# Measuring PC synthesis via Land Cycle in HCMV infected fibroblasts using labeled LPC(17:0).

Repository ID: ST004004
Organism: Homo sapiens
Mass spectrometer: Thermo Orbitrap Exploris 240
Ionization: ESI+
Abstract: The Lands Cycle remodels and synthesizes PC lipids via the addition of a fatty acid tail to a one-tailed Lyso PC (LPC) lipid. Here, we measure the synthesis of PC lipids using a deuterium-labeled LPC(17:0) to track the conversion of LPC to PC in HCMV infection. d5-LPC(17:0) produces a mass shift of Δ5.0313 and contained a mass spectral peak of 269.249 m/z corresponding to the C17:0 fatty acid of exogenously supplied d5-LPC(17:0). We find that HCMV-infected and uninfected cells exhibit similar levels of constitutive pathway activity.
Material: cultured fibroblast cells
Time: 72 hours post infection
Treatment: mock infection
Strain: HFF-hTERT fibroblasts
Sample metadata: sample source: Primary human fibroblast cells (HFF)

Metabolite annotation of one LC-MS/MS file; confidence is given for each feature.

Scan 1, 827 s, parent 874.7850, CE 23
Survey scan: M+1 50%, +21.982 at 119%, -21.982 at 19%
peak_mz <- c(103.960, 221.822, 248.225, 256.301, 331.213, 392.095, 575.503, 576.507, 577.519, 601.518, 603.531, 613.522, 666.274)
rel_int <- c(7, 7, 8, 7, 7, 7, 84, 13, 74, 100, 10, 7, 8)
ion <- c(NA, NA, NA, "C17H38N+", NA, NA, "C37H67O4+", NA, "C37H69O4+", "C39H69O4+", NA, NA, NA)
Call: triacylglycerol; TG 52:3; C55H100O6; [M+NH4]+.

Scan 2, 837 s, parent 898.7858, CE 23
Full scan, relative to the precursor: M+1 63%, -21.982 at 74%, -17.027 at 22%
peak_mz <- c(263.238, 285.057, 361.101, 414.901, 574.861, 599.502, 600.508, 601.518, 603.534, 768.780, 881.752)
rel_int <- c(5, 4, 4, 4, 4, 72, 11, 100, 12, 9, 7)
ion <- c(NA, NA, NA, NA, NA, "C39H67O4+", NA, "C39H69O4+", "C39H71O4+", NA, NA)
Call: triacylglycerol; TG 54:5; C57H100O6; [M+NH4]+.

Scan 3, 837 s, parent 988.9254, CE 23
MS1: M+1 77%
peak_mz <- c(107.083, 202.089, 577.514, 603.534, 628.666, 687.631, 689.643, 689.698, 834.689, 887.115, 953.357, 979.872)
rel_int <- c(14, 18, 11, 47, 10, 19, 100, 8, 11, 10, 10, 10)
ion <- c(NA, NA, NA, "C39H71O4+", NA, NA, "C45H85O4+", NA, NA, NA, NA, NA)
Call: triacylglycerol; TG 60:2; C63H118O6; [M+NH4]+.

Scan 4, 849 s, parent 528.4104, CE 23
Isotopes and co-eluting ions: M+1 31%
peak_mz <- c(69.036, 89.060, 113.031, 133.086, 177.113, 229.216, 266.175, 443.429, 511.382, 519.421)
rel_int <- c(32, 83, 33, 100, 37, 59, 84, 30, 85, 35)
ion <- c(NA, "C4H9O2+", NA, "C6H13O3+", "C8H17O4+", "C14H29O2+", "C15H24NO3+", NA, "C26H55O9+ loss of NH3", NA)
Call: The ion is C26H58NO9+.

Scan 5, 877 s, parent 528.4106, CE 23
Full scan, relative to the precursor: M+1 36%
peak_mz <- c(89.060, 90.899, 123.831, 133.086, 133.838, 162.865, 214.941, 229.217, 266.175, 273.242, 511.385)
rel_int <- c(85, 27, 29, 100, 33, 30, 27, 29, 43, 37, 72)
ion <- c("C4H9O2+", NA, NA, "C6H13O3+", NA, NA, NA, NA, "C15H24NO3+", "C16H33O3+", "C26H55O9+ loss of NH3")
Call: The ion is C26H58NO9+.

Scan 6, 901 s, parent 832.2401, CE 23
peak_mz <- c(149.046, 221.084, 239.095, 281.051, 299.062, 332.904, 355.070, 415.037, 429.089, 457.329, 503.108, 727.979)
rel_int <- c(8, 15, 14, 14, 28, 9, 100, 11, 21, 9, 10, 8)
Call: Unassigned.

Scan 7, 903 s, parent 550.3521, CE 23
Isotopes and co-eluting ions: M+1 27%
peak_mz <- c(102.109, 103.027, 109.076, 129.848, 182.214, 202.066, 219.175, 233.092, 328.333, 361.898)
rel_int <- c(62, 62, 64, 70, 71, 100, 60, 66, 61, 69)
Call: No confident match or formula.

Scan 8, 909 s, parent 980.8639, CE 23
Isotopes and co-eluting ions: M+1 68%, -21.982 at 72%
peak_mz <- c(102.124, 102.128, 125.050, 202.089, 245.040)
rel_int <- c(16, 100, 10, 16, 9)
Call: The ion is C63H114NO6+.
